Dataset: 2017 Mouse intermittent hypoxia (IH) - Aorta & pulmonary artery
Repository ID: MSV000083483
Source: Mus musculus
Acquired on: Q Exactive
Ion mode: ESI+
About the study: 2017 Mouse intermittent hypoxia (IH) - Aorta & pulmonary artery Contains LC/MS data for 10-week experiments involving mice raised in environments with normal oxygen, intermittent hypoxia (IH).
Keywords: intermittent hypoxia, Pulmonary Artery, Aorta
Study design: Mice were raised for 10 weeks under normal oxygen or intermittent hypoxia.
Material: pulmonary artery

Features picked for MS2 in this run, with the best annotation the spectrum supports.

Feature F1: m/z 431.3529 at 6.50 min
167.0707	100	C9H11O3+
431.3527	23	precursor
151.0759	22	C9H11O2+
57.0704	16	C4H9+
71.0859	14	C5H11+
207.1023	13	C12H15O3+
85.1014	11	C6H13+
193.0869	10	C11H13O3+
168.0742	9
165.0914	9	C10H13O2+
95.0857	7	C7H11+
165.0551	7	C9H9O3+
179.0708	7	C10H11O3+
221.1175	6	C13H17O3+
189.0920	6	C12H13O2+
81.0701	6	C6H9+
83.0858	6	C6H11+
203.1077	6	C13H15O2+
69.0703	6	C5H9+
90.9768	5
177.0915	5	C11H13O2+
181.0864	5	C10H13O3+
109.1016	4	C8H13+
217.1229	4	C14H17O2+
Result: The ion is C28H47O3+. Class: Prenol lipids. Confidence 0.99.

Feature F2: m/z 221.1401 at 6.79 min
180.1138	100	C9H14N3O+ loss of C2H3N
221.1401	92	precursor
163.0870	91	C9H11N2O+ loss of C2H6N2
164.0823	78	C8H10N3O+ loss of C3H7N
162.1028	73	C9H12N3+ loss of C2H5NO
59.0610	58	C2H7N2+ loss of C9H10N2O
157.9739	52
179.0934	40	C8H11N4O+ loss of C3H6
111.9687	38
163.0982	38	C8H11N4+ loss of C3H6O
179.1297	38	C9H15N4+ loss of C2H2O
181.1089	35	C8H13N4O+ loss of C3H4
204.1142	35	C11H14N3O+ loss of NH3
180.0775	34
136.0877	34	C7H10N3+ loss of C4H7NO
124.0873	32	C6H10N3+ loss of C5H7NO
135.0923	31	C8H11N2+ loss of C3H6N2O
179.1187	28	C10H15N2O+ loss of CH2N2
205.0978	27
164.1186	18	C9H14N3+ loss of C2H3NO
121.0765	17	C7H9N2+ loss of C4H8N2O
70.9423	17
161.1078	17	C10H13N2+ loss of CH4N2O
109.0764	17	C6H9N2+ loss of C5H8N2O
104.1073	17	C5H14NO+ loss of C6H3N3
158.9727	17
163.1233	16	C10H15N2+ loss of CH2N2O
178.0981	16	C9H12N3O+ loss of C2H5N
Result: Best ion formula, uncertain: C11H17N4O+. This ion alone may not settle the call. Confidence 0.88.

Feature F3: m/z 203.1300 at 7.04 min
203.1301	100	precursor
162.1029	61	C9H12N3+ loss of C2H3N
163.0982	46	C8H11N4+ loss of C3H4
122.0718	27	C6H8N3+ loss of C5H7N
186.1035	22	C11H12N3+ loss of NH3
163.0872	19
187.0985	19	C10H11N4+ loss of CH4
124.0874	15	C6H10N3+ loss of C5H5N
121.0766	13	C7H9N2+ loss of C4H6N2
161.1078	11	C10H13N2+ loss of CH2N2
85.0286	11
164.0828	11
146.0719	8	C8H8N3+ loss of C3H7N
163.1233	8	C10H15N2+ loss of CN2
161.0826	8	C8H9N4+ loss of C3H6
162.9073	8
135.0924	8	C8H11N2+ loss of C3H4N2
187.0873	7
109.0764	6	C6H9N2+ loss of C5H6N2
59.0609	6	C2H7N2+ loss of C9H8N2
164.1187	6	C9H14N3+ loss of C2HN
164.0943	6
146.0971	6	C10H12N+ loss of CH3N3
188.0829	6
176.1190	4	C10H14N3+ loss of HCN
177.1024	4
121.0436	4
145.0767	3	C9H9N2+ loss of C2H6N2
Result: The ion is C11H15N4+. Confidence 0.90.

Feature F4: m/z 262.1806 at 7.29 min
262.1805	100	precursor
58.0657	28	C3H8N+
57.0704	10	C4H9+
189.0917	8	C12H13O2+ loss of C4H11N
245.1541	5	C16H21O2+ loss of NH3
204.1135	4
220.1702	2	C14H22NO+ loss of C2H2O
177.1279	2	C12H17O+ loss of C4H7NO
64.9779	2
206.1178	2	C12H16NO2+ loss of C4H8
203.0937	2
220.1196	2
93.0701	2	C7H9+ loss of C9H15NO2
222.1242	1
177.1025	1
203.1195	1
136.0872	1
165.0912	1	C10H13O2+ loss of C6H11N
109.1020	1	C8H13+ loss of C8H11NO2
203.1294	1
149.0599	1	C9H9O2+ loss of C7H15N
138.9828	1
221.1028	1
221.0906	1
245.1286	1
Result: The ion is C16H24NO2+. Confidence 1.00.

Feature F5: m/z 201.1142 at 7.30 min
201.1143	100	precursor
160.0872	16	C9H10N3+ loss of C2H3N
161.0826	13	C8H9N4+ loss of C3H4
161.0952	13	C9H11N3+•
90.9769	12
161.1075	12	C10H13N2+ loss of CN2
162.1032	10	C9H12N3+ loss of C2HN
161.0690	9
186.1033	8
175.0983	8	C9H11N4+ loss of C2H2
100.0759	8
159.0920	7	C10H11N2+ loss of CH2N2
120.0560	6	C6H6N3+ loss of C5H7N
123.0798	6	C6H9N3+•
124.0874	6	C6H10N3+ loss of C5H3N
184.0877	6	C11H10N3+ loss of NH3
178.0039	6
174.1032	5	C10H12N3+ loss of HCN
162.0906	5	C8H10N4+•
59.0609	5	C2H7N2+ loss of C9H6N2
128.1439	3
91.9801	3
142.0867	3
119.0610	3	C7H7N2+ loss of C4H6N2
107.0496	3
163.1106	3
133.0765	3	C8H9N2+ loss of C3H4N2
94.0651	2	C6H8N+ loss of C5H5N3
Result: Best ion formula, uncertain: C11H13N4+. This ion alone may not settle the call. Confidence 0.72.

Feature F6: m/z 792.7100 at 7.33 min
95.0857	100	C7H11+
81.0702	76	C6H9+
57.0704	60	C4H9+
109.1016	53	C8H13+
521.4588	52	C33H61O4+
83.0858	52	C6H11+
67.0547	50	C5H7+
69.0703	50	C5H9+
71.0859	47	C5H11+
121.1017	35	C9H13+
97.1014	35	C7H13+
85.1014	31	C6H13+
135.1173	28	C10H15+
493.4258	27	C31H57O4+
547.4748	25	C35H63O4+
549.4903	24	C35H65O4+
55.0548	23	C4H7+
123.1172	23	C9H15+
495.4414	23	C31H59O4+
184.0740	21
93.0701	19	C7H9+
522.4621	18
519.4440	17	C33H59O4+
107.0859	16	C8H11+
111.1172	16	C8H15+
79.0545	13	C6H7+
575.5041	12	C37H67O4+
149.1331	12	C11H17+
Result: Level 3: TG 46:2 | C49H90O6 | [M+NH4]+.

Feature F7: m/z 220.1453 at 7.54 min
220.1449	100	precursor
162.1029	37	C9H12N3+ loss of C3H6O
178.0982	35	C9H12N3O+ loss of C3H6
163.0868	33	C9H11N2O+ loss of C3H7N
180.1139	29	C9H14N3O+ loss of C3H4
179.0937	29
178.1345	26	C10H16N3+ loss of C2H2O
59.0609	24	C2H7N2+ loss of C10H11NO
137.1079	22	C8H13N2+ loss of C4H5NO
161.1077	21	C10H13N2+ loss of C2H5NO
179.1184	20	C10H15N2O+ loss of C2H3N
104.1072	17	C5H14NO+ loss of C7H4N2
121.0765	15	C7H9N2+ loss of C5H9NO
136.0876	14	C7H10N3+ loss of C5H8O
162.0664	14	C8H8N3O+ loss of C4H10
204.1142	13	C11H14N3O+ loss of CH4
124.0875	13	C6H10N3+ loss of C6H8O
180.0769	13
161.0710	13	C9H9N2O+ loss of C3H9N
179.1300	12	C11H17NO+•
162.0915	12	C10H12NO+ loss of C2H6N2
150.1029	12	C8H12N3+ loss of C4H6O
161.0828	12
160.0871	12	C9H10N3+ loss of C3H8O
202.1346	11	C12H16N3+ loss of H2O
109.0764	7	C6H9N2+ loss of C6H9NO
202.0987	7
176.1191	7	C10H14N3+ loss of C2H4O
Result: Best ion formula, uncertain: C12H18N3O+. Confidence 0.69.

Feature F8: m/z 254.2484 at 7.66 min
254.2483	100	precursor
212.2380	42	C14H30N+ loss of C2H2O
83.0858	28	C6H11+ loss of C10H21NO
69.0703	27	C5H9+ loss of C11H23NO
60.0450	24	C2H6NO+ loss of C14H26
97.1014	20	C7H13+ loss of C9H19NO
57.0705	15	C4H9+ loss of C12H23NO
111.1172	14	C8H15+ loss of C8H17NO
55.0548	10	C4H7+ loss of C12H25NO
213.2415	8
71.0859	7	C5H11+ loss of C11H21NO
125.1331	6	C9H17+ loss of C7H15NO
85.1014	6	C6H13+ loss of C10H19NO
195.2120	4	C14H27+ loss of C2H5NO
118.9721	2
72.0812	2	C4H10N+ loss of C12H22O
213.1140	2
59.0609	2
117.9878	2
84.0891	2
214.1094	2
89.0599	2
58.0657	2	C3H8N+ loss of C13H24O
99.1171	2	C7H15+ loss of C9H17NO
Result: Likely formula C16H31NO ([M+H]+, ion C16H32NO+). Confidence 0.82.

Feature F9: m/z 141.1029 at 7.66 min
59.0609	100	C2H7N2+ loss of C5H6O
101.0712	46	C4H9N2O+ loss of C3H4
99.0919	46	C5H11N2+ loss of C2H2O
141.1029	45	precursor
100.1123	20
60.0449	15	C2H6NO+ loss of C5H7N
58.0657	14	C3H8N+ loss of C4H5NO
82.0654	13	C5H8N+ loss of C2H5NO
83.0494	10	C5H7O+ loss of C2H6N2
100.0759	9	C5H10NO+ loss of C2H3N
98.0715	7
72.0812	6	C4H10N+ loss of C3H3NO
101.1076	5
100.0507	5
99.0555	5	C4H7N2O+ loss of C3H6
84.0810	5	C5H10N+ loss of C2H3NO
70.0655	4	C4H8N+ loss of C3H5NO
118.9678	4
Result: The ion is C7H13N2O+. Confidence 1.00.

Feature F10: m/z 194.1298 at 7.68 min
194.1297	100	precursor
136.0876	42	C7H10N3+ loss of C3H6O
135.0446	41
152.1186	35	C8H14N3+ loss of C2H2O
135.0922	28	C8H11N2+ loss of C2H5NO
59.0609	23	C2H7N2+ loss of C8H9NO
111.0920	21	C6H11N2+ loss of C4H5NO
153.1027	19	C8H13N2O+ loss of C2H3N
153.0775	18
95.0605	17	C5H7N2+ loss of C5H9NO
152.0823	17	C7H10N3O+ loss of C3H6
58.0657	16	C3H8N+ loss of C7H8N2O
154.0979	15	C7H12N3O+ loss of C3H4
109.0764	15	C6H9N2+ loss of C4H7NO
124.0874	14	C6H10N3+ loss of C4H6O
176.0824	14
152.0937	14
153.1139	13
137.0715	13	C7H9N2O+ loss of C3H7N
177.1027	9	C10H13N2O+ loss of NH3
178.0981	9	C9H12N3O+ loss of CH4
177.0777	9
135.0557	9	C7H7N2O+ loss of C3H9N
70.0655	9	C4H8N+ loss of C6H8N2O
176.1187	9	C10H14N3+ loss of H2O
125.0827	8
136.0764	8	C8H10NO+ loss of C2H6N2
153.1390	8
Result: The ion is C10H16N3O+. Confidence 0.91.
